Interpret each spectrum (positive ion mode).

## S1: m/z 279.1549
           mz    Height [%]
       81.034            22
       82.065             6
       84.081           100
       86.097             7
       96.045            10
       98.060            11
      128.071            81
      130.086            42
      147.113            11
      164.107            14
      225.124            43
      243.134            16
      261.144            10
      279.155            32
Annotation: Level 3: related to the [M+H]+ ion of fructosyl-lysine, NC(CCCCNCC(=O)C(O)C(O)C(O)CO)C(=O)O, with -CH2O (-30.0106 Da). (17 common, 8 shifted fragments) Formula C11H22N2O6, [M+H]+. The scaffold is a hypothesis. Eluted at 14 s.
Fragment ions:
  m/z 81.034 C5H5O+ (loss of C6H18N2O5)
  m/z 82.065 C5H8N+ (loss of C6H15NO6)
  m/z 84.081 C5H10N+ (loss of C6H13NO6)
  m/z 86.097 C5H12N+ (loss of C6H11NO6)
  m/z 96.045 C5H6NO+ (loss of C6H17NO5)
  m/z 98.060 C5H8NO+ (loss of C6H15NO5)
  m/z 128.071 C6H10NO2+ (loss of C5H13NO4)
  m/z 130.086 C6H12NO2+ (loss of C5H11NO4)
  m/z 147.113 C6H15N2O2+ (loss of C5H8O4)
  m/z 164.107 C10H14NO+ (loss of CH9NO5)
  m/z 225.124 C11H17N2O3+ (loss of 3 H2O)
  m/z 243.134 C11H19N2O4+ (loss of 2 H2O)
  m/z 261.144 C11H21N2O5+ (loss of H2O)
  m/z 279.155 precursor

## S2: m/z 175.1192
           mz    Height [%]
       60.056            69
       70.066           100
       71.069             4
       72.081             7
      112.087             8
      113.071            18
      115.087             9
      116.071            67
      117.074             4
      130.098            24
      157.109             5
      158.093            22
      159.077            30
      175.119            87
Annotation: [M+H]+, C6H14N4O2, N=C(N)NCCCC(N)C(=O)O, Arginine [level 2]. Class: Carboxylic acids and derivatives. Eluted at 15 s.
Fragment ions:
  m/z 70.066 C4H8N+ (loss of C2H7N3O2)
  m/z 72.081 C4H10N+ (loss of C2H5N3O2)
  m/z 112.087 C5H10N3+ (loss of CH5NO2)
  m/z 113.071 C5H9N2O+ (loss of CH6N2O)
  m/z 115.087 C5H11N2O+ (loss of CH4N2O)
  m/z 116.071 C5H10NO2+ (piece *CCCC(N)C(=O)O)
  m/z 130.098 C5H12N3O+ (loss of CH3NO)
  m/z 157.109 C6H13N4O+ (loss of H2O)
  m/z 158.093 C6H12N3O2+ (loss of NH3)
  m/z 175.119 precursor

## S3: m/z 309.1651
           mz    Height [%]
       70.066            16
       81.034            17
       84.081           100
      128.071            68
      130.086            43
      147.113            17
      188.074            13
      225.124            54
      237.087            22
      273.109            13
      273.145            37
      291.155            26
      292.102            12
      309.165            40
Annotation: Level 3: C12H24N2O7 | [M+H]+ | fructosyl-lysine or isomer | NC(CCCCNCC(=O)C(O)C(O)C(O)CO)C(=O)O. Eluted at 15 s.
Fragment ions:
  m/z 81.034 C5H5O+
  m/z 84.081 C5H10N+
  m/z 128.071 C6H10NO2+ (loss of C6H15NO5)
  m/z 130.086 C6H12NO2+ (loss of C6H13NO5)
  m/z 147.113 C6H15N2O2+ (loss of C6H10O5)
  m/z 225.124 C11H17N2O3+ (loss of CH8O4)
  m/z 273.145 C12H21N2O5+ (loss of 2 H2O)
  m/z 291.155 C12H23N2O6+ (loss of H2O)
  m/z 309.165 precursor

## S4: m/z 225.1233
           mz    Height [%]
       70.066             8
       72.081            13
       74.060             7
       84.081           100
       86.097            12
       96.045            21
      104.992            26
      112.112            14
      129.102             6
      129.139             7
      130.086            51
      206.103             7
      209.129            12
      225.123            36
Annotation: Composition C11H17N2O3+; not identified further. Likely class: Carboxylic acids and derivatives. Confidence 0.98. Eluted at 16 s.
Candidates, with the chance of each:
  2-amino-6-(3-hydroxypyridin-1-ium-1-yl)hexanoic acid, NC(CCCC[n+]1cccc(O)c1)C(=O)O as [M]+, p=0.09
  NC(CCCCN=Cc1ccco1)C(=O)O as [M+H]+ (in silico), p=0.03
  none of these, p=0.88
Fragment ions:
  m/z 70.066 C4H8N+ (loss of C7H9NO3)
  m/z 72.081 C4H10N+ (loss of C7H7NO3)
  m/z 74.060 C3H8NO+ (loss of C8H9NO2)
  m/z 84.081 C5H10N+ (loss of C6H7NO3)
  m/z 86.097 C5H12N+ (loss of C6H5NO3)
  m/z 96.045 C5H6NO+ (loss of C6H11NO2)
  m/z 112.112 C7H14N+ (loss of C4H3NO3)
  m/z 129.102 C6H13N2O+ (loss of C5H4O2)
  m/z 130.086 C6H12NO2+ (loss of C5H5NO)
  m/z 225.123 precursor

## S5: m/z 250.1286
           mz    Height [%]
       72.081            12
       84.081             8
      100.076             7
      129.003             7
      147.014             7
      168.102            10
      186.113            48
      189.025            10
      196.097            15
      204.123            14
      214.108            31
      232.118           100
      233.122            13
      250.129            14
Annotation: Ion C10H20NO6+, likely [M+H]+ of C10H19NO6; structure open. Confidence 0.92. Eluted at 17 s.
Candidates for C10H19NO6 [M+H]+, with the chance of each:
  CC(C)C(NCC1(O)OCC(O)C1O)C(=O)O (in silico), p=0.12
  CC(C)C(NCC(=O)C(O)C(O)CO)C(=O)O, p=0.08
  none of these, p=0.80
Fragment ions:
  m/z 72.081 C4H10N+ (loss of C6H10O6)
  m/z 84.081 C5H10N+ (loss of C5H10O6)
  m/z 100.076 C5H10NO+ (loss of C5H10O5)
  m/z 168.102 C9H14NO2+ (loss of CH6O4)
  m/z 186.113 C9H16NO3+ (loss of CH2O2 + H2O)
  m/z 196.097 C10H14NO3+ (loss of 3 H2O)
  m/z 204.123 C9H18NO4+ (loss of CH2O2)
  m/z 214.108 C10H16NO4+ (loss of 2 H2O)
  m/z 232.118 C10H18NO5+ (loss of H2O)
  m/z 250.129 precursor

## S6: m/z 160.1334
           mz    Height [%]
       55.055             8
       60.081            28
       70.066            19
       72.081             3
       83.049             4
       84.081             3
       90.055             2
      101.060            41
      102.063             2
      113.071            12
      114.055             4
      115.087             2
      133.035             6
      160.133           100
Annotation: Composition C8H18NO2+; not identified further. Confidence 1.00. Eluted at 17 s.
Fragment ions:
  m/z 55.055 C4H7+ (loss of C4H11NO2)
  m/z 60.081 C3H10N+ (loss of C5H8O2)
  m/z 70.066 C4H8N+ (loss of C4H10O2)
  m/z 72.081 C4H10N+ (loss of C4H8O2)
  m/z 83.049 C5H7O+ (loss of C3H11NO)
  m/z 84.081 C5H10N+ (loss of C3H8O2)
  m/z 90.055 C3H8NO2+ (loss of C5H10)
  m/z 101.060 C5H9O2+ (loss of C3H9N)
  m/z 160.133 precursor

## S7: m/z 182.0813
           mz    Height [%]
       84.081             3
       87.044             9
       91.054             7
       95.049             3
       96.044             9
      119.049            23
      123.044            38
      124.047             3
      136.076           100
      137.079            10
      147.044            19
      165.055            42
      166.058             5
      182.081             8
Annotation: Neutral formula C9H11NO3 ([M+H]+); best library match Tyrosine, SMILES NC(Cc1ccc(O)cc1)C(=O)O. Eluted at 17 s.
Fragment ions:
  m/z 91.054 C7H7+ (loss of C2H5NO3)
  m/z 95.049 C6H7O+ (loss of C3H5NO2)
  m/z 119.049 C8H7O+ (loss of CH5NO2)
  m/z 123.044 C7H7O2+ (loss of C2H5NO)
  m/z 136.076 C8H10NO+ (loss of CH2O2)
  m/z 147.044 C9H7O2+ (loss of H2O + NH3)
  m/z 165.055 C9H9O3+ (loss of NH3)
  m/z 182.081 precursor

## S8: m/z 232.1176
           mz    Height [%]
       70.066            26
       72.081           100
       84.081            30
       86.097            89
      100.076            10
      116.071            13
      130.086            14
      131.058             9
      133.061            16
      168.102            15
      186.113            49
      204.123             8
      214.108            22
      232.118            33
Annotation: Composition C10H18NO5+; not identified further. Likely class: Carboxylic acids and derivatives. Confidence 0.99. Eluted at 18 s.
Fragment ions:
  m/z 70.066 C4H8N+ (loss of C6H10O5)
  m/z 72.081 C4H10N+ (loss of C6H8O5)
  m/z 84.081 C5H10N+ (loss of C5H8O5)
  m/z 86.097 C5H12N+ (loss of C5H6O5)
  m/z 100.076 C5H10NO+ (loss of C5H8O4)
  m/z 116.071 C5H10NO2+ (loss of C5H8O3)
  m/z 130.086 C6H12NO2+ (loss of C4H6O3)
  m/z 168.102 C9H14NO2+ (loss of CH2O2 + H2O)
  m/z 186.113 C9H16NO3+ (loss of CH2O2)
  m/z 204.123 C9H18NO4+ (loss of CO)
  m/z 214.108 C10H16NO4+ (loss of H2O)
  m/z 232.118 precursor

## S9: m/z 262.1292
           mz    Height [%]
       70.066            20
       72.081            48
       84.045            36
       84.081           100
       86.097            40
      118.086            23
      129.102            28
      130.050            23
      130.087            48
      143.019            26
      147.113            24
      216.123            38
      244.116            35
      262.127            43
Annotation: Composition C11H20NO6+; not identified further. Likely class: Carboxylic acids and derivatives. Confidence 0.99. Eluted at 18 s.
Candidates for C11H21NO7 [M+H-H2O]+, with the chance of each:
  CC(C)C(N)C(=O)OCC(=O)C(O)C(O)C(O)CO, p=0.17
  CC(C)C(NCC(=O)C(O)C(O)C(O)CO)C(=O)O, p=0.06
  CC(C)C(N)C(=O)OCC1(O)OC(CO)C(O)C1O, p=0.03
  none of these, p=0.74
Fragment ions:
  m/z 70.066 C4H8N+ (loss of C7H12O6)
  m/z 72.081 C4H10N+ (loss of C7H10O6)
  m/z 84.045 C4H6NO+ (loss of C7H14O5)
  m/z 84.081 C5H10N+ (loss of C6H10O6)
  m/z 86.097 C5H12N+ (loss of C6H8O6)
  m/z 118.086 C5H12NO2+ (loss of C6H8O4)
  m/z 130.050 C5H8NO3+ (loss of C6H12O3)
  m/z 130.087 C6H12NO2+ (loss of C5H8O4)
  m/z 216.123 C10H18NO4+ (loss of CH2O2)
  m/z 262.127 precursor

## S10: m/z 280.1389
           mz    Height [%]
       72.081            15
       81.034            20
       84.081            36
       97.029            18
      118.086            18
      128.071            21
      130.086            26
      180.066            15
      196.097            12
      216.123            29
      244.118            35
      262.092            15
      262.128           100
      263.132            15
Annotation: Ion C11H22NO7+, likely [M+H]+ of C11H21NO7; structure open. Likely class: Carboxylic acids and derivatives. Confidence 1.00. Eluted at 19 s.
Candidates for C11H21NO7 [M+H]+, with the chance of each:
  CC(C)C(NCC(=O)C(O)C(O)C(O)CO)C(=O)O, p=0.14
  N-(1-Deoxy-1-fructosyl)valine, CC(C)C(NCC1(O)OC(CO)C(O)C1O)C(=O)O, p=0.11
  N-(1-deoxy-fructopyranos-1-yl)-valine betaine, CC(C)C(NCC1(O)OCC(O)C(O)C1O)C(=O)O, p=0.09
  none of these, p=0.66
Fragment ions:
  m/z 72.081 C4H10N+
  m/z 81.034 C5H5O+ (loss of C6H17NO6)
  m/z 84.081 C5H10N+ (loss of C6H12O7)
  m/z 97.029 C5H5O2+ (loss of C6H17NO5)
  m/z 118.086 C5H12NO2+ (loss of C6H10O5)
  m/z 128.071 C6H10NO2+ (loss of C5H12O5)
  m/z 130.086 C6H12NO2+ (loss of C5H10O5)
  m/z 180.066 C9H10NO3+ (loss of C2H12O4)
  m/z 196.097 C10H14NO3+ (loss of CH8O4)
  m/z 216.123 C10H18NO4+ (loss of CH2O2 + H2O)
  m/z 244.118 C11H18NO5+ (loss of 2 H2O)
  m/z 262.128 C11H20NO6+ (loss of H2O)

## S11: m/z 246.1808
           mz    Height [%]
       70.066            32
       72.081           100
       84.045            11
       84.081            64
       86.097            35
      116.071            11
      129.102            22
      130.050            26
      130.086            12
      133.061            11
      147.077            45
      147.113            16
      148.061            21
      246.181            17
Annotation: Level 3: related to the [M+H]+ ion of Lysyl-Isoleucine, CCC(C)C(NC(=O)C(N)CCCCN)C(=O)O, with -CH2 (-14.0157 Da). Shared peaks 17, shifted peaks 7. Formula C11H23N3O3, [M+H]+. The link is tentative. Eluted at 19 s.
Fragment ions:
  m/z 70.066 C4H8N+ (loss of C7H16N2O3)
  m/z 72.081 C4H10N+ (loss of C7H14N2O3)
  m/z 84.045 C4H6NO+ (loss of C7H18N2O2)
  m/z 84.081 C5H10N+ (loss of C6H14N2O3)
  m/z 86.097 C5H12N+ (loss of C6H12N2O3)
  m/z 116.071 C5H10NO2+ (loss of C6H14N2O)
  m/z 129.102 C6H13N2O+ (loss of C5H11NO2)
  m/z 130.050 C5H8NO3+ (loss of C6H16N2)
  m/z 130.086 C6H12NO2+ (loss of C5H12N2O)
  m/z 133.061 C4H9N2O3+ (loss of C7H15N)
  m/z 147.077 C5H11N2O3+ (loss of C6H13N)
  m/z 147.113 C6H15N2O2+ (loss of C5H9NO)
  m/z 246.181 precursor

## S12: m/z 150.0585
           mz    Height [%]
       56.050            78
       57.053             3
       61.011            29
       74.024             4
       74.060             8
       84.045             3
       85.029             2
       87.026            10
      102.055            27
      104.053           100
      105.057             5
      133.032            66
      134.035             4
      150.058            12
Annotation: Level 2: Methionine | C5H11NO2S | [M+H]+ | CSCCC(N)C(=O)O. Class: Organic acids and derivatives > Carboxylic acids and derivatives. Eluted at 21 s.
Fragment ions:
  m/z 56.050 C3H6N+ (loss of C2H6O2S)
  m/z 61.011 C2H5S+ (loss of C3H7NO2)
  m/z 74.024 C2H4NO2+ (loss of C3H8S)
  m/z 74.060 C3H8NO+ (loss of C2H4OS)
  m/z 84.045 C4H6NO+ (loss of CH6OS)
  m/z 85.029 C4H5O2+ (loss of CH7NS)
  m/z 87.026 C4H7S+ (loss of CH5NO2)
  m/z 102.055 C4H8NO2+ (loss of CH4S)
  m/z 104.053 C4H10NS+ (loss of CH2O2)
  m/z 133.032 C5H9O2S+ (loss of NH3)
  m/z 150.058 precursor

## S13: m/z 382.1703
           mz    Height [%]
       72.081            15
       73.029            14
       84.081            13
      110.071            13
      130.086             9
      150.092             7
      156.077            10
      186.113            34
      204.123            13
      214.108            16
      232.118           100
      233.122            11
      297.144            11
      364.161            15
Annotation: Ion C15H28NO10+, likely [M+H]+ of C15H27NO10; structure open. Likely class: Carboxylic acids and derivatives. Confidence 0.98. Eluted at 21 s.
Fragment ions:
  m/z 72.081 C4H10N+
  m/z 73.029 C3H5O2+
  m/z 84.081 C5H10N+
  m/z 130.086 C6H12NO2+
  m/z 150.092 C9H12NO+
  m/z 186.113 C9H16NO3+ (loss of C6H12O7)
  m/z 204.123 C9H18NO4+ (loss of C6H10O6)
  m/z 214.108 C10H16NO4+ (loss of C5H12O6)
  m/z 232.118 C10H18NO5+ (loss of C5H10O5)
  m/z 364.161 C15H26NO9+ (loss of H2O)

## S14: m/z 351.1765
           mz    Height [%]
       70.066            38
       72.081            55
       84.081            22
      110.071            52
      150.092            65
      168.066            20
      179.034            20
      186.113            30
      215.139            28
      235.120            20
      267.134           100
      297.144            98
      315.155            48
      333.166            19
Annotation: Ion C14H27N2O8+, likely [M+H]+ of C14H26N2O8; structure open. Confidence 0.90. Eluted at 22 s.
Fragment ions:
  m/z 70.066 C4H8N+
  m/z 72.081 C4H10N+
  m/z 84.081 C5H10N+
  m/z 150.092 C9H12NO+
  m/z 168.066 C8H10NO3+ (loss of C6H17NO5)
  m/z 179.034 C9H7O4+ (loss of C5H20N2O4)
  m/z 186.113 C9H16NO3+ (loss of C5H11NO5)
  m/z 215.139 C10H19N2O3+ (loss of C4H8O5)
  m/z 235.120 C13H17NO3+•
  m/z 267.134 C13H19N2O4+ (loss of CH8O4)
  m/z 297.144 C14H21N2O5+ (loss of 3 H2O)
  m/z 315.155 C14H23N2O6+ (loss of 2 H2O)
  m/z 333.166 C14H25N2O7+ (loss of H2O)

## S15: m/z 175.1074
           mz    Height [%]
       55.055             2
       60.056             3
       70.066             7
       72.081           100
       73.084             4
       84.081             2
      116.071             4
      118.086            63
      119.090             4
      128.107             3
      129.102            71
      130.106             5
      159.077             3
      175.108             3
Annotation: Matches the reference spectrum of Gly-Val. Formula C7H14N2O3, ion [M+H]+, structure CC(C)C(NC(=O)CN)C(=O)O. Eluted at 23 s.
Fragment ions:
  m/z 55.055 C4H7+ (loss of C3H8N2O3)
  m/z 70.066 C4H8N+ (loss of C3H7NO3)
  m/z 72.081 C4H10N+ valine immonium
  m/z 84.081 C5H10N+ (loss of C2H5NO3)
  m/z 116.071 C5H10NO2+ (piece *NC(C(=O)O)C(C)C)
  m/z 118.086 C5H12NO2+ (piece *NC(C(=O)O)C(C)C)
  m/z 129.102 C6H13N2O+ (loss of CH2O2)
  m/z 159.077 C6H11N2O3+ (loss of CH4)
  m/z 175.108 precursor

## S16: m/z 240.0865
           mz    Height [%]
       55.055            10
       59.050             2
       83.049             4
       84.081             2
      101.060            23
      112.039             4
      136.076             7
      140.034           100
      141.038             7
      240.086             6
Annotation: Ion C11H14NO5+, likely [M+H]+ of C11H13NO5; structure open. Likely class: Pyridines and derivatives. Confidence 0.94. Eluted at 23 s.
Fragment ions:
  m/z 55.055 C4H7+ (loss of C7H7NO5)
  m/z 83.049 C5H7O+ (loss of C6H7NO4)
  m/z 101.060 C5H9O2+ (loss of C6H5NO3)
  m/z 112.039 C5H6NO2+ (loss of C6H8O3)
  m/z 136.076 C8H10NO+ (loss of C3H4O4)
  m/z 140.034 C6H6NO3+ (loss of C5H8O2)
  m/z 240.086 precursor

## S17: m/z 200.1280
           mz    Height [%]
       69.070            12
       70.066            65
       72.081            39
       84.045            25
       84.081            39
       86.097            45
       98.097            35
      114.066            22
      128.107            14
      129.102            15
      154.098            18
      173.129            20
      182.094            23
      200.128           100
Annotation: Composition C10H18NO3+; not identified further. Confidence 0.92. Eluted at 24 s.
Fragment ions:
  m/z 69.070 C5H9+ (loss of C5H9NO3)
  m/z 70.066 C4H8N+ (loss of C6H10O3)
  m/z 72.081 C4H10N+ (loss of C6H8O3)
  m/z 84.045 C4H6NO+ (loss of C6H12O2)
  m/z 84.081 C5H10N+ (loss of C5H8O3)
  m/z 86.097 C5H12N+ (loss of C5H6O3)
  m/z 98.097 C6H12N+ (loss of C4H6O3)
  m/z 128.107 C7H14NO+ (loss of C3H4O2)
  m/z 182.094 C10H14O3+•
  m/z 200.128 precursor

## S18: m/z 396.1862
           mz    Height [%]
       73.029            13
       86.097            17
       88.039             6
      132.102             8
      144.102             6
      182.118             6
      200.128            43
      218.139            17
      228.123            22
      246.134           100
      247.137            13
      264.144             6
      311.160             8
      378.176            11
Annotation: Ion formula probably C16H30NO10+. Confidence 0.81. Eluted at 24 s.
Fragment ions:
  m/z 73.029 C3H5O2+
  m/z 86.097 C5H12N+
  m/z 88.039 C3H6NO2+
  m/z 132.102 C6H14NO2+
  m/z 144.102 C7H14NO2+
  m/z 182.118 C10H16NO2+
  m/z 200.128 C10H18NO3+ (loss of C6H12O7)
  m/z 218.139 C10H20NO4+ (loss of C6H10O6)
  m/z 228.123 C11H18NO4+ (loss of C5H12O6)
  m/z 246.134 C11H20NO5+ (loss of C5H10O5)
  m/z 264.144 C11H22NO6+ (loss of C5H8O4)
  m/z 378.176 C16H28NO9+ (loss of H2O)

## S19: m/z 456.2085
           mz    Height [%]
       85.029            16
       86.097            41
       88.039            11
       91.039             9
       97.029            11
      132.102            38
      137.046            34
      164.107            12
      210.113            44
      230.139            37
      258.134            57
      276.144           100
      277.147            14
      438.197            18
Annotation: Ion C18H34NO12+, likely [M+H]+ of C18H33NO12; structure open. Confidence 0.97. Eluted at 25 s.
Candidates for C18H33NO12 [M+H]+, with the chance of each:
  CC(C)CC(NCC1(O)OC(CO)C(OC2OC(CO)C(O)C(O)C2O)C1O)C(=O)O, p=0.10
  CC(C)CC(NCC1(O)OCC(O)C(OC2OC(CO)C(O)C(O)C2O)C1O)C(=O)O, p=0.08
  none of these, p=0.82
Fragment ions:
  m/z 85.029 C4H5O2+
  m/z 86.097 C5H12N+
  m/z 88.039 C3H6NO2+
  m/z 91.039 C3H7O3+
  m/z 97.029 C5H5O2+
  m/z 132.102 C6H14NO2+
  m/z 164.107 C10H14NO+
  m/z 210.113 C11H16NO3+
  m/z 230.139 C11H20NO4+
  m/z 258.134 C12H20NO5+ (loss of C6H14O7)
  m/z 276.144 C12H22NO6+ (loss of C6H12O6)
  m/z 438.197 C18H32NO11+ (loss of H2O)

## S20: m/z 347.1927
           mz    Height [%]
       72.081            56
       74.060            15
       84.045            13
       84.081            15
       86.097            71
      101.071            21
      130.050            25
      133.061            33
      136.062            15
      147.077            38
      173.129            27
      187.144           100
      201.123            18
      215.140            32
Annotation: Ion C14H27N4O6+, likely [M+H]+ of C14H26N4O6; structure open. Confidence 0.98. Eluted at 25 s.
Fragment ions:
  m/z 72.081 C4H10N+
  m/z 74.060 C3H8NO+
  m/z 84.045 C4H6NO+
  m/z 84.081 C5H10N+
  m/z 86.097 C5H12N+
  m/z 101.071 C4H9N2O+
  m/z 130.050 C5H8NO3+
  m/z 133.061 C4H9N2O3+
  m/z 147.077 C5H11N2O3+
  m/z 173.129 C8H17N2O2+ (loss of C6H10N2O4)
  m/z 187.144 C9H19N2O2+ (loss of C5H8N2O4)
  m/z 201.123 C9H17N2O3+ (loss of C5H10N2O3)
  m/z 215.140 C10H19N2O3+ (loss of C4H8N2O3)

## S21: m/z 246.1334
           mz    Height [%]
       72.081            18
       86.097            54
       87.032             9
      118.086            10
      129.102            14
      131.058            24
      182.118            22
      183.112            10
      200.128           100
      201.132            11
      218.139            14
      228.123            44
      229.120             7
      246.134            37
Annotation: Composition C11H20NO5+; not identified further. Likely class: Carboxylic acids and derivatives. Confidence 1.00. Eluted at 25 s.
Fragment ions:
  m/z 72.081 C4H10N+ (loss of C7H10O5)
  m/z 86.097 C5H12N+ (loss of C6H8O5)
  m/z 118.086 C5H12NO2+ (loss of C6H8O3)
  m/z 182.118 C10H16NO2+ (loss of CH2O2 + H2O)
  m/z 200.128 C10H18NO3+ (loss of CH2O2)
  m/z 218.139 C10H20NO4+ (loss of CO)
  m/z 228.123 C11H18NO4+ (loss of H2O)
  m/z 246.134 precursor

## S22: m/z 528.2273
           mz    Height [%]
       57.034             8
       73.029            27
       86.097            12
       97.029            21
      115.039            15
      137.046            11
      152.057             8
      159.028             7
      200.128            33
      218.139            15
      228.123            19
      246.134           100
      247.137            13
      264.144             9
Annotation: Composition C21H38NO14+; not identified further. Confidence 0.90. Eluted at 26 s.
Fragment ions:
  m/z 57.034 C3H5O+
  m/z 73.029 C3H5O2+
  m/z 86.097 C5H12N+
  m/z 97.029 C5H5O2+
  m/z 115.039 C5H7O3+
  m/z 159.028 C6H7O5+
  m/z 200.128 C10H18NO3+
  m/z 218.139 C10H20NO4+
  m/z 228.123 C11H18NO4+
  m/z 246.134 C11H20NO5+
  m/z 264.144 C11H22NO6+

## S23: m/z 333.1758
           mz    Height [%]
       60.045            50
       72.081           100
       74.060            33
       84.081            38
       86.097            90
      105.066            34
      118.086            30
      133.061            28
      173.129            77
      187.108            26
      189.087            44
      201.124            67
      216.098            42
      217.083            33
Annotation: Ion C13H25N4O6+, likely [M+H]+ of C13H24N4O6; structure open. Confidence 0.99. Eluted at 26 s.
Fragment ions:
  m/z 60.045 C2H6NO+
  m/z 72.081 C4H10N+
  m/z 74.060 C3H8NO+
  m/z 84.081 C5H10N+
  m/z 86.097 C5H12N+
  m/z 105.066 C3H9N2O2+
  m/z 118.086 C5H12NO2+
  m/z 133.061 C4H9N2O3+
  m/z 173.129 C8H17N2O2+ (loss of C5H8N2O4)
  m/z 187.108 C8H15N2O3+ (loss of C5H10N2O3)
  m/z 189.087 C7H13N2O4+ (loss of C6H12N2O2)
  m/z 201.124 C9H17N2O3+ (loss of C4H8N2O3)
  m/z 216.098 C8H14N3O4+ (loss of C5H11NO2)
  m/z 217.083 C8H13N2O5+ (loss of C5H12N2O)

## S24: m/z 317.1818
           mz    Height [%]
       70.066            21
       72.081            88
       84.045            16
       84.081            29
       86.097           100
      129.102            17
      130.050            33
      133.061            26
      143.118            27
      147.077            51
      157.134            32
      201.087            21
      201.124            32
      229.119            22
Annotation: Ion C13H25N4O5+, likely [M+H]+ of C13H24N4O5; structure open. Confidence 0.99. Eluted at 26 s.
Fragment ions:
  m/z 70.066 C4H8N+
  m/z 72.081 C4H10N+
  m/z 84.045 C4H6NO+
  m/z 84.081 C5H10N+
  m/z 86.097 C5H12N+
  m/z 129.102 C6H13N2O+ (loss of C7H12N2O4)
  m/z 130.050 C5H8NO3+ (loss of C8H17N3O2)
  m/z 133.061 C4H9N2O3+ (loss of C9H16N2O2)
  m/z 143.118 C7H15N2O+ (loss of C6H10N2O4)
  m/z 147.077 C5H11N2O3+ (loss of C8H14N2O2)
  m/z 157.134 C8H17N2O+ (loss of C5H8N2O4)
  m/z 201.087 C8H13N2O4+ (loss of C5H12N2O)
  m/z 201.124 C9H17N2O3+ (loss of C4H8N2O2)
  m/z 229.119 C10H17N2O4+ (loss of C3H8N2O)

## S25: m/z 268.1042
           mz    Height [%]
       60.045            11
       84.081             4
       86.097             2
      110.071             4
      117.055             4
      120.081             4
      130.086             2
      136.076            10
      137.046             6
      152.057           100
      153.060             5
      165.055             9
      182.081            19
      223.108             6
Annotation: Ion C10H14N5O4+, likely [M+H]+ of C10H13N5O4; structure open. Likely class: Purine nucleosides. Confidence 1.00. Eluted at 27 s.
Candidates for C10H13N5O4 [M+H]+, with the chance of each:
  2'-Deoxyguanosine, N=c1nc(O)c2ncn(C3CC(O)C(CO)O3)c2[nH]1, p=0.21
  Nc1nc2nn(C3CC(O)C(CO)O3)cc2c(=O)[nH]1, p=0.06
  O=c1[nH]c(NC2CC(O)C(CO)O2)nc2nc[nH]c12, p=0.05
  none of these, p=0.68
Fragment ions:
  m/z 60.045 C2H6NO+
  m/z 84.081 C5H10N+ (loss of C5H4N4O4)
  m/z 117.055 C5H9O3+ (loss of C5H5N5O)
  m/z 136.076 C8H10NO+ (loss of C2H4N4O3)
  m/z 137.046 C5H5N4O+ (loss of C5H9NO3)
  m/z 152.057 C5H6N5O+ (loss of C5H8O3)

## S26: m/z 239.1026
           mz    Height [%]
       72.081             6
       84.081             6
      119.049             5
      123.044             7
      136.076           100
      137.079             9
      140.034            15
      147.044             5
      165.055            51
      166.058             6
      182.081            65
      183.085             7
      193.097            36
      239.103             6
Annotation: Putatively Gly-Tyr (C11H14N2O4, [M+H]+): NCC(=O)NC(Cc1ccc(O)cc1)C(=O)O. Class: Organic acids and derivatives > Carboxylic acids and derivatives. Eluted at 28 s.
Fragment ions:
  m/z 72.081 C4H10N+ (loss of C7H5NO4)
  m/z 84.081 C5H10N+ (loss of C6H5NO4)
  m/z 119.049 C8H7O+ (loss of C3H8N2O3)
  m/z 123.044 C7H7O2+ (loss of C4H8N2O2)
  m/z 136.076 C8H10NO+ tyrosine immonium
  m/z 140.034 C6H6NO3+ (loss of C5H9NO)
  m/z 147.044 C9H7O2+ (loss of C2H8N2O2)
  m/z 165.055 C9H9O3+ (piece *C(Cc1ccc(O)cc1)C(=O)O)
  m/z 182.081 C9H12NO3+ (piece *NC(Cc1ccc(O)cc1)C(=O)O)
  m/z 193.097 C10H13N2O2+ (loss of CH2O2)
  m/z 239.103 precursor

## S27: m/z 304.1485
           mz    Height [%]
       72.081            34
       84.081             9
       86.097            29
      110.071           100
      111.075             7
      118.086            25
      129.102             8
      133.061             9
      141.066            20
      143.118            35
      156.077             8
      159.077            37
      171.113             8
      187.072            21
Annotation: Ion C12H22N3O6+, likely [M+H]+ of C12H21N3O6; structure open. Confidence 1.00. Eluted at 28 s.
Fragment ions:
  m/z 72.081 C4H10N+
  m/z 84.081 C5H10N+
  m/z 86.097 C5H12N+
  m/z 110.071 C5H8N3+ (loss of C7H14O6)
  m/z 118.086 C5H12NO2+ (loss of C7H10N2O4)
  m/z 129.102 C6H13N2O+ (loss of C6H9NO5)
  m/z 133.061 C4H9N2O3+ (loss of C8H13NO3)
  m/z 141.066 C6H9N2O2+ (loss of C6H13NO4)
  m/z 143.118 C7H15N2O+ (loss of C5H7NO5)
  m/z 156.077 C6H10N3O2+ (loss of C6H12O4)
  m/z 159.077 C6H11N2O3+ (loss of C6H11NO3)
  m/z 171.113 C8H15N2O2+ (loss of C4H7NO4)
  m/z 187.072 C7H11N2O4+ (loss of C5H11NO2)

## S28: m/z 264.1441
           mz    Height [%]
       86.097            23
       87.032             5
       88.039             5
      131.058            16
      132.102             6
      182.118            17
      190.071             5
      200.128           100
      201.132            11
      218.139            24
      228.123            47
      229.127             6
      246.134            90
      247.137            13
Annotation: Level 3: related to the [M+H]+ ion of a known compound, CC(C)CC(NC(C=O)C(O)C(O)C(O)CO)C(=O)O, with -CH2O (-30.0106 Da). 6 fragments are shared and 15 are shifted. That gives C11H21NO6 ([M+H]+). Treat the relationship as a lead only. Eluted at 29 s.
Fragment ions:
  m/z 86.097 C5H12N+ (loss of C6H10O6)
  m/z 88.039 C3H6NO2+ (loss of C8H16O4)
  m/z 132.102 C6H14NO2+ (loss of C5H8O4)
  m/z 182.118 C10H16NO2+ (loss of CH6O4)
  m/z 190.071 C7H12NO5+ (loss of C4H10O)
  m/z 200.128 C10H18NO3+ (loss of CH2O2 + H2O)
  m/z 218.139 C10H20NO4+ (loss of CH2O2)
  m/z 228.123 C11H18NO4+ (loss of 2 H2O)
  m/z 246.134 C11H20NO5+ (loss of H2O)

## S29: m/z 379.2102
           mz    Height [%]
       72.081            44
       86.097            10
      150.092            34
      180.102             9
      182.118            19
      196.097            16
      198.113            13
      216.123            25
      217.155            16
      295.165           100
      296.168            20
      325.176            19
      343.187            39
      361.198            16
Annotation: Ion C16H31N2O8+, likely [M+H]+ of C16H30N2O8; structure open. Confidence 0.99. Eluted at 30 s.
Candidates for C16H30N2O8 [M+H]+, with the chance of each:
  CC(C)C(NC(=O)C(NCC(=O)C(O)C(O)C(O)CO)C(C)C)C(=O)O (in silico), p=0.12
  CC(C)C(NC(=O)C(NCC1(O)OC(CO)C(O)C1O)C(C)C)C(=O)O (in silico), p=0.04
  none of these, p=0.84
Fragment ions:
  m/z 72.081 C4H10N+
  m/z 86.097 C5H12N+
  m/z 150.092 C9H12NO+
  m/z 180.102 C10H14NO2+ (loss of C6H17NO6)
  m/z 182.118 C10H16NO2+ (loss of C6H15NO6)
  m/z 196.097 C10H14NO3+ (loss of C6H17NO5)
  m/z 198.113 C10H16NO3+ (loss of C6H15NO5)
  m/z 216.123 C10H18NO4+ (loss of C6H13NO4)
  m/z 217.155 C10H21N2O3+ (loss of C6H10O5)
  m/z 295.165 C15H23N2O4+ (loss of CH8O4)
  m/z 325.176 C16H25N2O5+ (loss of 3 H2O)
  m/z 343.187 C16H27N2O6+ (loss of 2 H2O)
  m/z 361.198 C16H29N2O7+ (loss of H2O)

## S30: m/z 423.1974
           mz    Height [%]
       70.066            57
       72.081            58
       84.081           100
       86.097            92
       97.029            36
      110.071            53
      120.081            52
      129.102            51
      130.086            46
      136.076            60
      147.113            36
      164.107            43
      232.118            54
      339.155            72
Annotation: Composition C17H31N2O10+; not identified further. Confidence 0.94. Eluted at 30 s.
Fragment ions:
  m/z 70.066 C4H8N+
  m/z 72.081 C4H10N+
  m/z 84.081 C5H10N+
  m/z 86.097 C5H12N+
  m/z 97.029 C5H5O2+
  m/z 129.102 C6H13N2O+
  m/z 130.086 C6H12NO2+
  m/z 136.076 C8H10NO+
  m/z 147.113 C6H15N2O2+
  m/z 164.107 C10H14NO+
  m/z 232.118 C10H18NO5+ (loss of C7H13NO5)
  m/z 339.155 C16H23N2O6+ (loss of CH8O4)

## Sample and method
Organism: Mus musculus
Mass spectrometer: Q Exactive
Strain: C57BL/6N
Method: C18 UHPLC, Q Exactive, positive mode
Material: feces
Project: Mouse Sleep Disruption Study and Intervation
Keywords: Sleep Disruption
